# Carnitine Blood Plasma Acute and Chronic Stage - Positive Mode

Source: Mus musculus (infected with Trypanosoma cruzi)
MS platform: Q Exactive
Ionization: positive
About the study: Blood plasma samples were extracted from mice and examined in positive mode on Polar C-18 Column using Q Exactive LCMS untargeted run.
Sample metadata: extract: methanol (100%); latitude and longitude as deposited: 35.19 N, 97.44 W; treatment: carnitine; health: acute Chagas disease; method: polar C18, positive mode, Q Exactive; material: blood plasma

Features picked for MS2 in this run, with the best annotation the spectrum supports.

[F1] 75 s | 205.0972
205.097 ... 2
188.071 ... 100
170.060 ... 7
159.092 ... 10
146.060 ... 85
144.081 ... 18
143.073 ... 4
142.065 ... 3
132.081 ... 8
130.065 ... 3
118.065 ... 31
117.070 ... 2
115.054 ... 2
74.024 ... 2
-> Putatively Tryptophan (C11H12N2O2, [M+H]+): NC(Cc1c[nH]c2ccccc12)C(=O)O The isomer O=C(O)CNCc1c[nH]c2ccccc12 fits about as well.
Peaks:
  74.024 C2H4NO2+
  115.054 C9H7+ (loss of C2H6N2O2)
  117.070 C9H9+ (loss of C2H4N2O2)
  118.065 C8H8N+ (loss of C3H5NO2)
  130.065 C9H8N+ (loss of C2H5NO2)
  132.081 C9H10N+ (loss of C2H3NO2)
  142.065 C10H8N+ (loss of CH5NO2)
  144.081 C10H10N+ (loss of CH3NO2)
  146.060 C9H8NO+ (loss of C2H5NO)
  159.092 C10H11N2+ (loss of CH2O2)
  170.060 C11H8NO+ (loss of H2O + NH3)
  188.071 C11H10NO2+ (loss of NH3)
  205.097 C11H13N2O2+ precursor

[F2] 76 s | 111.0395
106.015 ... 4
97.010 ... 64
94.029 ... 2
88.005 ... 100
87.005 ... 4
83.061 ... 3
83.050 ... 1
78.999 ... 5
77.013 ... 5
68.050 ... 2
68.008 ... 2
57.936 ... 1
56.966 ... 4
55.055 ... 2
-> No annotation.

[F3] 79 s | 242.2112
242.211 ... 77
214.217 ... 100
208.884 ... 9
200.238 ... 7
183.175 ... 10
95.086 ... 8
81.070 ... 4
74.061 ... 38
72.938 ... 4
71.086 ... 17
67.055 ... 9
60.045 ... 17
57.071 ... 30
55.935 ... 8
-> Ion formula C14H28NO2+; adduct and structure open.
Peaks:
  57.071 C4H9+
  60.045 C2H6NO+
  67.055 C5H7+
  71.086 C5H11+
  74.061 C3H8NO+
  81.070 C6H9+
  95.086 C7H11+
  183.175 C12H23O+ (loss of C2H5NO)
  214.217 C13H28NO+ (loss of CO)
  242.211 C14H28NO2+ precursor

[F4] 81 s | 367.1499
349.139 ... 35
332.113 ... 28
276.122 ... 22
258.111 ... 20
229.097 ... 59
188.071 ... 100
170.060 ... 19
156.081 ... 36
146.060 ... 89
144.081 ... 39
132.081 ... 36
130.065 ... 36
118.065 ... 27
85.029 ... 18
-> Level 3: C17H22N2O7 | [M+H]+ | 1-beta-D-Glucopyranosyl-L-tryptophan or isomer | NC(Cc1cn(C2OC(CO)C(O)C(O)C2O)c2ccccc12)C(=O)O.
Peaks:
  85.029 C4H5O2+
  118.065 C8H8N+
  130.065 C9H8N+
  132.081 C9H10N+
  144.081 C10H10N+
  146.060 C9H8NO+
  156.081 C11H10N+
  170.060 C11H8NO+
  188.071 C11H10NO2+
  229.097 C13H13N2O2+
  258.111 C12H18O6+•
  332.113 C17H18NO6+ (loss of H2O + NH3)

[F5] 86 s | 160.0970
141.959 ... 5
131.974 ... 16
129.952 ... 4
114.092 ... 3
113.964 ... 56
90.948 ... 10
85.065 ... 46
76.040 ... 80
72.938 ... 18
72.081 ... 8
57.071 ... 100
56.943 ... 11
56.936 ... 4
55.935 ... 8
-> Likely formula C7H13NO3 ([M+H]+, ion C7H14NO3+).
Peaks:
  57.071 C4H9+
  72.081 C4H10N+ (loss of C3H4O3)
  76.040 C2H6NO2+ (loss of C5H8O)
  85.065 C5H9O+ (loss of C2H5NO2)
Candidates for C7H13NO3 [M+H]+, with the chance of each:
  Gly-C5:0, CCCCC(=O)NCC(=O)O, p=0.30
  Isovalerylglycine, CC(C)CC(=O)NCC(=O)O, p=0.15
  2-methylbutyrylglycine, CCC(C)C(=O)NCC(=O)O, p=0.05
  other, p=0.50

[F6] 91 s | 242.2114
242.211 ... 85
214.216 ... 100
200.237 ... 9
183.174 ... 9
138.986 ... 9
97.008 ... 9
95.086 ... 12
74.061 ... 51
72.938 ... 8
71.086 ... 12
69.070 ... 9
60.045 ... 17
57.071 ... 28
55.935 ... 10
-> Ion formula C14H28NO2+; adduct and structure open.
Peaks:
  57.071 C4H9+
  60.045 C2H6NO+
  69.070 C5H9+
  71.086 C5H11+
  74.061 C3H8NO+
  95.086 C7H11+
  183.174 C12H23O+ (loss of C2H5NO)
  214.216 C13H28NO+ (loss of CO)
  242.211 C14H28NO2+ precursor

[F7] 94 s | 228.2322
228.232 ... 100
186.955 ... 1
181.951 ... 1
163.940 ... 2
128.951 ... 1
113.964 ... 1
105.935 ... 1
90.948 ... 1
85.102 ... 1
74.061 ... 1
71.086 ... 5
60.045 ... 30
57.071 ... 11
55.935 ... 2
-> Likely formula C14H29NO ([M+H]+, ion C14H30NO+).
Peaks:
  57.071 C4H9+
  60.045 C2H6NO+
  71.086 C5H11+
  85.102 C6H13+
  228.232 C14H30NO+ precursor
Candidates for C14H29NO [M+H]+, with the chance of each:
  N-dodecylacetamide, CCCCCCCCCCCCNC(C)=O, p=0.48
  other, p=0.52

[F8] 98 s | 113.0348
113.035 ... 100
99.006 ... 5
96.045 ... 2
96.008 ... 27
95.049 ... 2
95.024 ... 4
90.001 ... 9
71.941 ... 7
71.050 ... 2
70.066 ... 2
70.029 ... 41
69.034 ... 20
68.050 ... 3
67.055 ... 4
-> Likely formula C4H4N2O2 ([M+H]+, ion C4H5N2O2+).
Peaks:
  70.029 C3H4NO+ (loss of HNCO)
  95.024 C4H3N2O+ (loss of H2O)
  96.008 C4H2NO2+ (loss of NH3)
  113.035 C4H5N2O2+ precursor
Candidates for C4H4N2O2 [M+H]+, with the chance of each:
  Uracil, O=c1cc[nH]c(=O)[nH]1, p=0.40
  other, p=0.60

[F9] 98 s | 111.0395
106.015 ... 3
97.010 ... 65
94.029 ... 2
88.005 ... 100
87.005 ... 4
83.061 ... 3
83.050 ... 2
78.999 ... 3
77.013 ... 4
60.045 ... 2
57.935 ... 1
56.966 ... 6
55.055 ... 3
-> Unassigned.

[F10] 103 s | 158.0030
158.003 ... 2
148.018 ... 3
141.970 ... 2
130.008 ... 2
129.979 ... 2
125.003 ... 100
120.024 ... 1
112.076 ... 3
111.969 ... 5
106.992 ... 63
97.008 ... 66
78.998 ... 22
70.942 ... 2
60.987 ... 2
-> Not annotated.

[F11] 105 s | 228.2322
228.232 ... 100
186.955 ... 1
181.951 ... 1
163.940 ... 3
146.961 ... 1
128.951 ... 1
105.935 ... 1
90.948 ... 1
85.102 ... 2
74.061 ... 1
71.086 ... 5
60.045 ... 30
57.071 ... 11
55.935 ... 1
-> Likely formula C14H29NO ([M+H]+, ion C14H30NO+).
Peaks:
  57.071 C4H9+
  60.045 C2H6NO+
  71.086 C5H11+
  85.102 C6H13+
  228.232 C14H30NO+ precursor
Candidates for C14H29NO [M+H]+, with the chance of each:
  N-dodecylacetamide, CCCCCCCCCCCCNC(C)=O, p=0.48
  other, p=0.52

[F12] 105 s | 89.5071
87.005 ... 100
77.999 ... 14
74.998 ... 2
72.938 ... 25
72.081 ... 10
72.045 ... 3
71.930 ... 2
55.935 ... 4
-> No annotation.

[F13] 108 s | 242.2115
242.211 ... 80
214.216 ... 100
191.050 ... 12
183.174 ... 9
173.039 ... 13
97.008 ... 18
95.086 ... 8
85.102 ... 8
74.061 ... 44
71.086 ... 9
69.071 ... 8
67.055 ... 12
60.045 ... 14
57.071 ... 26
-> Ion formula C14H28NO2+; adduct and structure open.
Peaks:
  57.071 C4H9+
  60.045 C2H6NO+
  67.055 C5H7+
  69.071 C5H9+
  71.086 C5H11+
  74.061 C3H8NO+
  85.102 C6H13+
  95.086 C7H11+
  183.174 C12H23O+ (loss of C2H5NO)
  214.216 C13H28NO+ (loss of CO)
  242.211 C14H28NO2+ precursor

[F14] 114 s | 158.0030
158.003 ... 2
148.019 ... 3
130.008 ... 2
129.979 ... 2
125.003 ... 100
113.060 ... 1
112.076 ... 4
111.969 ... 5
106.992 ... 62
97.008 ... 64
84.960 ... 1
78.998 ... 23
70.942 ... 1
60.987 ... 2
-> Not annotated.

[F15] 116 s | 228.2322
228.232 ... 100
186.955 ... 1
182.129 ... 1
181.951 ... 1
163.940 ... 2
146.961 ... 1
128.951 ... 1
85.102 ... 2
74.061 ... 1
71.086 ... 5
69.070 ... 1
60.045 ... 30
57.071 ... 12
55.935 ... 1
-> Likely formula C14H29NO ([M+H]+, ion C14H30NO+).
Peaks:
  57.071 C4H9+
  60.045 C2H6NO+
  71.086 C5H11+
  85.102 C6H13+
  228.232 C14H30NO+ precursor
Candidates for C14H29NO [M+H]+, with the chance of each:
  N-dodecylacetamide, CCCCCCCCCCCCNC(C)=O, p=0.48
  other, p=0.52

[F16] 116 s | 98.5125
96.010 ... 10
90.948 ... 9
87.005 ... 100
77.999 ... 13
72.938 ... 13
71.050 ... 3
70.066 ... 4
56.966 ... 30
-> Unassigned.

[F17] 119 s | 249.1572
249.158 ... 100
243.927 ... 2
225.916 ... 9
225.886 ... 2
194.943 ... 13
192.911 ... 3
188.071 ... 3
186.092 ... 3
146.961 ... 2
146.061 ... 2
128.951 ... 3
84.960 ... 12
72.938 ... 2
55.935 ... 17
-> Unknown.

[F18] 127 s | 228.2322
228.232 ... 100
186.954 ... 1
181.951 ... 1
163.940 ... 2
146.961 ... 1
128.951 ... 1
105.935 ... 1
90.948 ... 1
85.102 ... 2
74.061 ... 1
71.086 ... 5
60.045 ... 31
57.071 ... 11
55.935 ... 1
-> Likely formula C14H29NO ([M+H]+, ion C14H30NO+).
Peaks:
  57.071 C4H9+
  60.045 C2H6NO+
  71.086 C5H11+
  85.102 C6H13+
  228.232 C14H30NO+ precursor
Candidates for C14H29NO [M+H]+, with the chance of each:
  N-dodecylacetamide, CCCCCCCCCCCCNC(C)=O, p=0.48
  other, p=0.52

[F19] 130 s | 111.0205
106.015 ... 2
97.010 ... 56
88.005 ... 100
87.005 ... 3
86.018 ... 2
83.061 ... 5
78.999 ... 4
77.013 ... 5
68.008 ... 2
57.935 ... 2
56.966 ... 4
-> No confident match or formula.

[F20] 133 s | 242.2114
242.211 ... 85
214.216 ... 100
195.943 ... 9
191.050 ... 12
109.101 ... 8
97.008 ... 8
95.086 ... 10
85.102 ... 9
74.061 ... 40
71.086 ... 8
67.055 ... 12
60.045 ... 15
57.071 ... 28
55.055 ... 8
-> Ion formula C14H28NO2+; adduct and structure open.
Peaks:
  55.055 C4H7+
  57.071 C4H9+
  60.045 C2H6NO+
  67.055 C5H7+
  71.086 C5H11+
  74.061 C3H8NO+
  85.102 C6H13+
  95.086 C7H11+
  109.101 C8H13+
  214.216 C13H28NO+ (loss of CO)
  242.211 C14H28NO2+ precursor

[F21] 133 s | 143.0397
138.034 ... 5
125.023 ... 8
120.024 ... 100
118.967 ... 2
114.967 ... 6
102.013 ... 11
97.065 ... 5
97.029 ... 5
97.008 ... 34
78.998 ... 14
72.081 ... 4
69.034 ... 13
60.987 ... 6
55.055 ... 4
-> No confident match or formula.

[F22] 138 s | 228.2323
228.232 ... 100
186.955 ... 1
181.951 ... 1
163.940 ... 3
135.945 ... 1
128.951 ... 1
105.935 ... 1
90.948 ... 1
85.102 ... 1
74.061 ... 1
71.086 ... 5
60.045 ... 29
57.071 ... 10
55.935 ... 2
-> Likely formula C14H29NO ([M+H]+, ion C14H30NO+).
Peaks:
  57.071 C4H9+
  60.045 C2H6NO+
  71.086 C5H11+
  85.102 C6H13+
  228.232 C14H30NO+ precursor
Candidates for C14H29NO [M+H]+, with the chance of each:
  N-dodecylacetamide, CCCCCCCCCCCCNC(C)=O, p=0.48
  other, p=0.52

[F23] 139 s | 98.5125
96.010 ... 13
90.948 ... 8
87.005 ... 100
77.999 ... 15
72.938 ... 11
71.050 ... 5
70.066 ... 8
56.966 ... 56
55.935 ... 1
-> Not annotated.

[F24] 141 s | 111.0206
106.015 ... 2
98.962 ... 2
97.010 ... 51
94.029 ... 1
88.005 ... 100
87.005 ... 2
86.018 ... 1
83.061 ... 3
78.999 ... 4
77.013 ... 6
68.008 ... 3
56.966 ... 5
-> No confident match or formula.

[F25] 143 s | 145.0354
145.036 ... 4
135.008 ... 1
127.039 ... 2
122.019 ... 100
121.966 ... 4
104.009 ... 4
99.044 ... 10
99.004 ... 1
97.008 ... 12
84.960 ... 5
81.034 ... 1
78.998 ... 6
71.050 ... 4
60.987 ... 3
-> Not annotated.

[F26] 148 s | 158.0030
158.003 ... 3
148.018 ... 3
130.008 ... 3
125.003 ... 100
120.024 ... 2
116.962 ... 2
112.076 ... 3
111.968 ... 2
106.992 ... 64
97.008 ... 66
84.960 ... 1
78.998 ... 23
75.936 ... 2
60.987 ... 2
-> No confident match or formula.

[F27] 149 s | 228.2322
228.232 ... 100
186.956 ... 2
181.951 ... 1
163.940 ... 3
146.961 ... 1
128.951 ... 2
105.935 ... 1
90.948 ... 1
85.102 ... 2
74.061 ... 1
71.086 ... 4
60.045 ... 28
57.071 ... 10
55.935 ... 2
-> Likely formula C14H29NO ([M+H]+, ion C14H30NO+).
Peaks:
  57.071 C4H9+
  60.045 C2H6NO+
  71.086 C5H11+
  85.102 C6H13+
  228.232 C14H30NO+ precursor
Candidates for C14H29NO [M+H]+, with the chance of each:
  N-dodecylacetamide, CCCCCCCCCCCCNC(C)=O, p=0.48
  other, p=0.52

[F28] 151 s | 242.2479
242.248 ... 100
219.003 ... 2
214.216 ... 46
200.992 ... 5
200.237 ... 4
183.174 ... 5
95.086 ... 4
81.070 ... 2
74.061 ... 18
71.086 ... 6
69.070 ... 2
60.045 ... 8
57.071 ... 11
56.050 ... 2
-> Likely formula C15H31NO ([M+H]+, ion C15H32NO+).
Peaks:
  56.050 C3H6N+
  57.071 C4H9+
  60.045 C2H6NO+
  69.070 C5H9+
  71.086 C5H11+
  74.061 C3H8NO+
  81.070 C6H9+
  95.086 C7H11+
  183.174 C12H23O+ (loss of C3H9N)
  200.237 C13H30N+ (loss of C2H2O)
  214.216 C13H28NO+ (loss of C2H4)
  242.248 C15H32NO+ precursor

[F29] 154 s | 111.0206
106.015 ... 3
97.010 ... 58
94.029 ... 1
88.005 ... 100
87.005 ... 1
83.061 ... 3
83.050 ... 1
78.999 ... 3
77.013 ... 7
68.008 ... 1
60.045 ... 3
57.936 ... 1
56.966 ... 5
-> Unassigned.

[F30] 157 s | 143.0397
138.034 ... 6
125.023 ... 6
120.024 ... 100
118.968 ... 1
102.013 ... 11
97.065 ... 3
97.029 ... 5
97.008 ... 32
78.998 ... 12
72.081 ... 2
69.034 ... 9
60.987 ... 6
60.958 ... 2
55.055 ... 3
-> Unknown.

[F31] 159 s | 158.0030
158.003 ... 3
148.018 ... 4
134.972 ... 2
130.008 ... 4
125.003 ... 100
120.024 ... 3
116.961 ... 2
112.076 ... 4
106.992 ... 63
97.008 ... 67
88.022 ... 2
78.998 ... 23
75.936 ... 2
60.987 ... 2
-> No annotation.

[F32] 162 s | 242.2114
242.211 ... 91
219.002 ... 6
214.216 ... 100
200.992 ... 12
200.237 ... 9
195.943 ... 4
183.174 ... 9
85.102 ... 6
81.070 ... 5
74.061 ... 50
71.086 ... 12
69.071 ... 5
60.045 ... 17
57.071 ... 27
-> Ion formula C14H28NO2+; adduct and structure open.
Peaks:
  57.071 C4H9+
  60.045 C2H6NO+
  69.071 C5H9+
  71.086 C5H11+
  74.061 C3H8NO+
  81.070 C6H9+
  85.102 C6H13+
  214.216 C13H28NO+ (loss of CO)
  242.211 C14H28NO2+ precursor

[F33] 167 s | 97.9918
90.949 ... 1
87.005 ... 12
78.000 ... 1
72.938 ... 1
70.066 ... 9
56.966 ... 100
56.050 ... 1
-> No confident match or formula.
